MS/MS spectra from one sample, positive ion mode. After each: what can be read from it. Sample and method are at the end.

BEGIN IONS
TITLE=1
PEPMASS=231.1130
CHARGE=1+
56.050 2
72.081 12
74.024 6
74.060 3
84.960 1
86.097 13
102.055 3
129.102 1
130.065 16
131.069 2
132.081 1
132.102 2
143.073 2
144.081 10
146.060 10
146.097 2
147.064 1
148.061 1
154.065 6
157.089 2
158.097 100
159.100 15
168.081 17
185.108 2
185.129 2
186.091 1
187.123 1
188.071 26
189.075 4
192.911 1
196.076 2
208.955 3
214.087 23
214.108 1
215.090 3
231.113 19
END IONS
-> Neutral formula C13H14N2O2 ([M+H]+); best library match Tetrahydroharman-3-carboxylic acid, SMILES CC1NC(C(=O)O)Cc2c1[nH]c1ccccc21. Class: Alkaloids and derivatives / Harmala alkaloids. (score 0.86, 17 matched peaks). Elutes at 123 s.
Annotated peaks: 56.050: C3H6N+ | 74.024: C2H4NO2+ | 102.055: C4H8NO2+ | 130.065: C9H8N+ indolylmethyl (quinolinium) | 132.081: C9H10N+ loss of C4H5NO2 | 144.081: C10H10N+ loss of C3H5NO2 | 146.060: C9H8NO+ loss of C4H7NO | 154.065: C11H8N+ loss of C2H7NO2 | 158.097: C11H12N+ loss of C2H3NO2 | 168.081: C12H10N+ loss of CH5NO2 | 185.108: C12H13N2+ loss of CH2O2 | 187.123: C12H15N2+ loss of CO2 | 188.071: C11H10NO2+ loss of C2H5N | 196.076: C13H10NO+ loss of H2O + NH3 | 214.087: C13H12NO2+ loss of NH3 | 231.113: C13H15N2O2+ precursor

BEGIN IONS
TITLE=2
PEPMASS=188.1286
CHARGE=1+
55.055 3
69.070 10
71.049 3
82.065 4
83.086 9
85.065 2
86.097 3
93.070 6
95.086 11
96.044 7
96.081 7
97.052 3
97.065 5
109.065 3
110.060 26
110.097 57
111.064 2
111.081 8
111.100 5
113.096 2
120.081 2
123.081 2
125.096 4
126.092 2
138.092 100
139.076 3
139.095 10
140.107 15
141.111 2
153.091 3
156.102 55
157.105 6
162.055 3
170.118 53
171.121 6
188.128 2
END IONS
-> Ion C9H18NO3+, likely [M+H]+ of C9H17NO3; structure open. (p = 0.99). Elutes at 132 s.
Annotated peaks: 69.070: C5H9+ | 83.086: C6H11+ | 93.070: C7H9+ loss of C2H9NO3 | 95.086: C7H11+ loss of C2H7NO3 | 96.044: C5H6NO+ loss of C4H12O2 | 96.081: C6H10N+ loss of C3H8O3 | 97.065: C6H9O+ loss of C3H9NO2 | 110.060: C6H8NO+ loss of C3H10O2 | 110.097: C7H12N+ loss of C2H6O3 | 111.081: C7H11O+ loss of C2H7NO2 | 125.096: C8H13O+ loss of CH5NO2 | 138.092: C8H12NO+ loss of CH6O2 | 140.107: C8H14NO+ loss of CH4O2 | 156.102: C8H14NO2+ loss of CH4O | 170.118: C9H16NO2+ loss of H2O | 188.128: C9H18NO3+ precursor

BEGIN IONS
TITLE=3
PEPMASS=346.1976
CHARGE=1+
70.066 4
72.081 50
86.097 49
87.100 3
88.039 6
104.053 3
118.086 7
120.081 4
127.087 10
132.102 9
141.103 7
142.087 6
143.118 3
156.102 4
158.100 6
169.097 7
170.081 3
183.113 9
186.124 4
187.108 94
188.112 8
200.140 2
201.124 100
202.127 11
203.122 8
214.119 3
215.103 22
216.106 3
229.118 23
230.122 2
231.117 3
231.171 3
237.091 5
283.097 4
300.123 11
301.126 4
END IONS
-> Ion C15H28N3O6+, likely [M+H]+ of C15H27N3O6; structure open. Class: Polypeptides. (p = 0.96). Elutes at 134 s.
Candidates for C15H27N3O6 [M+H]+, with the chance of each: 9% Val-Asp-Ile, CCC(C)C(NC(=O)C(CC(=O)O)NC(=O)C(N)C(C)C)C(=O)O | 7% Val-Asp-Leu, CC(C)CC(NC(=O)C(CC(=O)O)NC(=O)C(N)C(C)C)C(=O)O | 84% none of these
Annotated peaks: 70.066: C4H8N+ | 72.081: C4H10N+ | 86.097: C5H12N+ | 88.039: C3H6NO2+ | 118.086: C5H12NO2+ | 127.087: C6H11N2O+ | 132.102: C6H14NO2+ | 141.103: C7H13N2O+ | 142.087: C7H12NO2+ | 156.102: C8H14NO2+ | 169.097: C8H13N2O2+ | 183.113: C9H15N2O2+ | 187.108: C8H15N2O3+ | 201.124: C9H17N2O3+ | 215.103: C9H15N2O4+ | 229.118: C10H17N2O4+

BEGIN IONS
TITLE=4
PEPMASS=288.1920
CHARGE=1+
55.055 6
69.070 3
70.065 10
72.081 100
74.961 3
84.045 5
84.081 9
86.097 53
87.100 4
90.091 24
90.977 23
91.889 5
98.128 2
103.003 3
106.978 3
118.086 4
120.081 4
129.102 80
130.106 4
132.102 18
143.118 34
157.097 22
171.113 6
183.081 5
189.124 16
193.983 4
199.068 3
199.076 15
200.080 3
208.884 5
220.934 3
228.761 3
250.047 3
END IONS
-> Ion C13H26N3O4+, likely [M+H]+ of C13H25N3O4; structure open. Class: Carboxylic acids and derivatives. (p = 0.93). Elutes at 134 s.
Candidates for C13H25N3O4 [M+H]+, with the chance of each: 31% Gly-Val-Leu, CC(C)CC(NC(=O)C(NC(=O)CN)C(C)C)C(=O)O | 7% Gly-Val-Ile, CCC(C)C(NC(=O)C(NC(=O)CN)C(C)C)C(=O)O | 62% none of these
Annotated peaks: 55.055: C4H7+ | 70.065: C4H8N+ | 72.081: C4H10N+ | 84.045: C4H6NO+ | 84.081: C5H10N+ | 86.097: C5H12N+ | 90.091: C4H12NO+ | 118.086: C5H12NO2+ | 129.102: C6H13N2O+ | 132.102: C6H14NO2+ | 143.118: C7H15N2O+ | 157.097: C7H13N2O2+ | 171.113: C8H15N2O2+ | 189.124: C8H17N2O3+ loss of C5H9NO

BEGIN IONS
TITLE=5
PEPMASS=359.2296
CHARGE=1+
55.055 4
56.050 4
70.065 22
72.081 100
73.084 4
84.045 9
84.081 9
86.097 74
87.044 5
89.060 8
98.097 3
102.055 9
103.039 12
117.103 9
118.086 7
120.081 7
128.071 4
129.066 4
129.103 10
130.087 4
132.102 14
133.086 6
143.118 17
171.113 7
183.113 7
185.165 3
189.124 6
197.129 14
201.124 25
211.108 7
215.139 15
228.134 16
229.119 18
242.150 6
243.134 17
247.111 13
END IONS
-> Ion C16H31N4O5+, likely [M+H]+ of C16H30N4O5; structure open. (p = 0.93). Elutes at 136 s.
Annotated peaks: 55.055: C4H7+ | 70.065: C4H8N+ | 72.081: C4H10N+ | 84.045: C4H6NO+ | 84.081: C5H10N+ | 86.097: C5H12N+ | 87.044: C4H7O2+ | 89.060: C4H9O2+ | 102.055: C4H8NO2+ | 103.039: C4H7O3+ | 117.103: C5H13N2O+ | 118.086: C5H12NO2+ | 120.081: C8H10N+ | 128.071: C6H10NO2+ | 129.103: C6H13N2O+ | 130.087: C6H12NO2+ | 132.102: C6H14NO2+ | 133.086: C6H13O3+ | 143.118: C7H15N2O+ | 171.113: C8H15N2O2+ | 183.113: C9H15N2O2+ | 189.124: C8H17N2O3+ | 197.129: C10H17N2O2+ | 201.124: C9H17N2O3+ | 211.108: C10H15N2O3+ | 215.139: C10H19N2O3+ | 228.134: C10H18N3O3+ | 229.119: C10H17N2O4+ | 242.150: C11H20N3O3+ | 243.134: C11H19N2O4+

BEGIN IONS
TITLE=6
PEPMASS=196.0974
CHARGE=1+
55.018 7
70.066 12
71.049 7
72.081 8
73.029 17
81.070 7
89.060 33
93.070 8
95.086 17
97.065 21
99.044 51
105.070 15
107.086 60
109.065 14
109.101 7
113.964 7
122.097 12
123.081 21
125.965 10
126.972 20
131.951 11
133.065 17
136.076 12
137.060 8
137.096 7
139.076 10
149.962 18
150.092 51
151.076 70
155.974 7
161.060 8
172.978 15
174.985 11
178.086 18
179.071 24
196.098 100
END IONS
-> Ion formula C10H14NO3+; adduct and structure open. (p = 0.91). Elutes at 137 s.
Candidates for C10H13NO3 [M+H]+, with the chance of each: 21% CC12C(=O)NC(=O)C1(C)C1CCC2O1 | 79% none of these
Annotated peaks: 55.018: C3H3O+ | 70.066: C4H8N+ | 71.049: C4H7O+ | 72.081: C4H10N+ | 73.029: C3H5O2+ | 81.070: C6H9+ | 89.060: C4H9O2+ | 93.070: C7H9+ | 95.086: C7H11+ | 97.065: C6H9O+ loss of C4H5NO2 | 99.044: C5H7O2+ loss of C5H7NO | 105.070: C8H9+ loss of C2H5NO3 | 107.086: C8H11+ loss of C2H3NO3 | 109.065: C7H9O+ loss of C3H5NO2 | 109.101: C8H13+ loss of C2HNO3 | 122.097: C8H12N+ loss of C2H2O3 | 123.081: C8H11O+ loss of C2H3NO2 | 133.065: C9H9O+ loss of CH5NO2 | 136.076: C8H10NO+ loss of C2H4O2 | 137.060: C8H9O2+ loss of C2H5NO | 137.096: C9H13O+ loss of CHNO2 | 139.076: C8H11O2+ loss of C2H3NO | 150.092: C9H12NO+ loss of CH2O2 | 151.076: C9H11O2+ loss of CH3NO | 161.060: C10H9O2+ loss of H2O + NH3 | 178.086: C10H12NO2+ loss of H2O | 179.071: C10H11O3+ loss of NH3 | 196.098: C10H14NO3+ precursor

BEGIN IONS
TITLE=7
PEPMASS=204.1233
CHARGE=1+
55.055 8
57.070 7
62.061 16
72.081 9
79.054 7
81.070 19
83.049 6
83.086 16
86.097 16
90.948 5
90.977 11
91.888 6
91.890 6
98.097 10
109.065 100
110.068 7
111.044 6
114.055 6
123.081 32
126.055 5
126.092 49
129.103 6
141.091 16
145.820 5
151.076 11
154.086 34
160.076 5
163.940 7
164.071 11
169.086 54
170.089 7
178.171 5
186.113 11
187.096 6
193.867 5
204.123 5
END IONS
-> Ion formula C9H18NO4+; adduct and structure open. (p = 0.94). Elutes at 138 s.
Annotated peaks: 55.055: C4H7+ | 57.070: C4H9+ | 62.061: C2H8NO+ | 72.081: C4H10N+ | 79.054: C6H7+ | 81.070: C6H9+ | 83.049: C5H7O+ | 83.086: C6H11+ | 86.097: C5H12N+ | 98.097: C6H12N+ | 109.065: C7H9O+ loss of C2H9NO3 | 111.044: C6H7O2+ loss of C3H11NO2 | 114.055: C5H8NO2+ loss of C4H10O2 | 123.081: C8H11O+ loss of CH7NO3 | 126.055: C6H8NO2+ loss of C3H10O2 | 126.092: C7H12NO+ loss of C2H6O3 | 141.091: C8H13O2+ loss of CH5NO2 | 151.076: C9H11O2+ loss of 2 H2O + NH3 | 154.086: C8H12NO2+ loss of CH6O2 | 169.086: C9H13O3+ loss of H2O + NH3 | 186.113: C9H16NO3+ loss of H2O | 187.096: C9H15O4+ loss of NH3 | 204.123: C9H18NO4+ precursor

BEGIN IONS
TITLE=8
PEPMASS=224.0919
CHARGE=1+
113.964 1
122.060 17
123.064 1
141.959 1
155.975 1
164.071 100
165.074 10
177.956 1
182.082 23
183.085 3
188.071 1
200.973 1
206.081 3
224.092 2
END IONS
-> Ion formula C11H14NO4+; adduct and structure open. Class: Phenylpropanoic acids. (p = 1.00). Elutes at 139 s.
Annotated peaks: 122.060: C7H8NO+ | 164.071: C9H10NO2+ loss of C2H4O2 | 182.082: C9H12NO3+ loss of C2H2O | 224.092: C11H14NO4+ precursor

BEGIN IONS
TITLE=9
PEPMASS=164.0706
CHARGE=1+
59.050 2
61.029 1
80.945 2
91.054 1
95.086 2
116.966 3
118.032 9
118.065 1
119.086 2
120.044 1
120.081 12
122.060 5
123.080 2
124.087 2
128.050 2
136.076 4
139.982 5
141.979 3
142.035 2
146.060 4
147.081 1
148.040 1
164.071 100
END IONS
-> Ion formula C9H10NO2+; adduct and structure open. Possibly formed in the source. (p = 0.94). Elutes at 139 s.
Annotated peaks: 59.050: C3H7O+ | 61.029: C2H5O2+ | 91.054: C7H7+ loss of C2H3NO2 | 118.065: C8H8N+ loss of CH2O2 | 120.044: C7H6NO+ loss of C2H4O | 120.081: C8H10N+ loss of CO2 | 122.060: C7H8NO+ loss of C2H2O | 128.050: C9H6N+ loss of 2 H2O | 136.076: C8H10NO+ loss of CO | 146.060: C9H8NO+ loss of H2O | 148.040: C8H6NO2+ loss of CH4 | 164.071: C9H10NO2+ precursor

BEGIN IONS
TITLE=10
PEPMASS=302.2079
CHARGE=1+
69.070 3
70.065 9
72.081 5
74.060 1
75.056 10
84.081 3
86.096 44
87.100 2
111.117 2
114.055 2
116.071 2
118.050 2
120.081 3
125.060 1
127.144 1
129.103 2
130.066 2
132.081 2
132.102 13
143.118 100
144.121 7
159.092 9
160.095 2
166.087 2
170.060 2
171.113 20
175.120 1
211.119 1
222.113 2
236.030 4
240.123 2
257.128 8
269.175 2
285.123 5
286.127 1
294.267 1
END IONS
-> Ion C14H28N3O4+, likely [M+H]+ of C14H27N3O4; structure open. (p = 0.96). Elutes at 146 s.
Candidates for C14H27N3O4 [M+H]+, with the chance of each: 17% Gly-Ile-Ile, CCC(C)C(NC(=O)C(NC(=O)CN)C(C)CC)C(=O)O | 5% Gly-Leu-Ile, CCC(C)C(NC(=O)C(CC(C)C)NC(=O)CN)C(=O)O | 4% Gly-Ile-Leu, CCC(C)C(NC(=O)CN)C(=O)NC(CC(C)C)C(=O)O | 74% none of these
Annotated peaks: 70.065: C4H8N+ | 72.081: C4H10N+ | 75.056: C2H7N2O+ | 86.096: C5H12N+ | 132.102: C6H14NO2+ | 143.118: C7H15N2O+ | 159.092: C10H11N2+ | 171.113: C8H15N2O2+

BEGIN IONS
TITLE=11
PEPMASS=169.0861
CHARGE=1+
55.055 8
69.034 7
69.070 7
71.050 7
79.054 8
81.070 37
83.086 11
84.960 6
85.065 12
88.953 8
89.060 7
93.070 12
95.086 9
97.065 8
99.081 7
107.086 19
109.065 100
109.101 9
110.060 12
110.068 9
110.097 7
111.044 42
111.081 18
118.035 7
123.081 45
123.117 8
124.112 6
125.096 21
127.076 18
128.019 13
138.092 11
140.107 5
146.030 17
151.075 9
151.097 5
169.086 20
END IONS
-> Ion C9H13O3+, likely [M+H]+ of C9H12O3; structure open. (p = 0.77). Elutes at 148 s.
Candidates for C9H12O3 [M+H]+, with the chance of each: 13% 3-methyl-2-(3-oxobutyl)-2H-furan-5-one, CC(=O)CCC1OC(=O)C=C1C | 5% 3,5-dimethyl-5-(2-oxopropyl)furan-2-one, CC(=O)CC1(C)C=C(C)C(=O)O1 | 4% CC(=O)CCC1=C(C)COC1=O (in silico) | 78% none of these
Annotated peaks: 55.055: C4H7+ | 69.034: C4H5O+ | 69.070: C5H9+ | 71.050: C4H7O+ loss of C5H6O2 | 79.054: C6H7+ loss of C3H6O3 | 81.070: C6H9+ loss of C3H4O3 | 83.086: C6H11+ loss of C3H2O3 | 85.065: C5H9O+ loss of C4H4O2 | 89.060: C4H9O2+ loss of C5H4O | 93.070: C7H9+ loss of C2H4O3 | 95.086: C7H11+ loss of C2H2O3 | 97.065: C6H9O+ loss of C3H4O2 | 99.081: C6H11O+ loss of C3H2O2 | 107.086: C8H11+ loss of CH2O3 | 109.065: C7H9O+ loss of C2H4O2 | 111.044: C6H7O2+ loss of C3H6O | 111.081: C7H11O+ loss of C2H2O2 | 123.081: C8H11O+ loss of CH2O2 | 125.096: C8H13O+ loss of CO2 | 127.076: C7H11O2+ loss of C2H2O | 151.075: C9H11O2+ loss of H2O | 169.086: C9H13O3+ precursor

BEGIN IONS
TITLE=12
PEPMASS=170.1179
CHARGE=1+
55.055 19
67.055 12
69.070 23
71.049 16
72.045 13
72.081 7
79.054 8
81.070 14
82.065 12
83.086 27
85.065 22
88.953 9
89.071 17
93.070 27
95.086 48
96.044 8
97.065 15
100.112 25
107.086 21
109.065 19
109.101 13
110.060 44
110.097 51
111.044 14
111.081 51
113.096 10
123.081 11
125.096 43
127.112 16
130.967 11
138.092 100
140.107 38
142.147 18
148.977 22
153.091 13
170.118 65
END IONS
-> Ion formula C9H16NO2+; adduct and structure open. Possibly formed in the source. (p = 0.98). Elutes at 149 s.
Annotated peaks: 55.055: C4H7+ | 67.055: C5H7+ | 69.070: C5H9+ | 71.049: C4H7O+ loss of C5H9NO | 72.045: C3H6NO+ loss of C6H10O | 72.081: C4H10N+ loss of C5H6O2 | 79.054: C6H7+ loss of C3H9NO2 | 81.070: C6H9+ loss of C3H7NO2 | 82.065: C5H8N+ loss of C4H8O2 | 83.086: C6H11+ loss of C3H5NO2 | 85.065: C5H9O+ loss of C4H7NO | 93.070: C7H9+ loss of C2H7NO2 | 95.086: C7H11+ loss of C2H5NO2 | 96.044: C5H6NO+ loss of C4H10O | 97.065: C6H9O+ loss of C3H7NO | 100.112: C6H14N+ loss of C3H2O2 | 107.086: C8H11+ loss of CH5NO2 | 109.065: C7H9O+ loss of C2H7NO | 109.101: C8H13+ loss of CH3NO2 | 110.060: C6H8NO+ loss of C3H8O | 110.097: C7H12N+ loss of C2H4O2 | 111.044: C6H7O2+ loss of C3H9N | 111.081: C7H11O+ loss of C2H5NO | 113.096: C7H13O+ loss of C2H3NO | 123.081: C8H11O+ loss of CH5NO | 125.096: C8H13O+ loss of CH3NO | 127.112: C8H15O+ loss of HNCO | 138.092: C8H12NO+ loss of CH4O | 140.107: C8H14NO+ loss of CH2O | 153.091: C9H13O2+ loss of NH3 | 170.118: C9H16NO2+ precursor
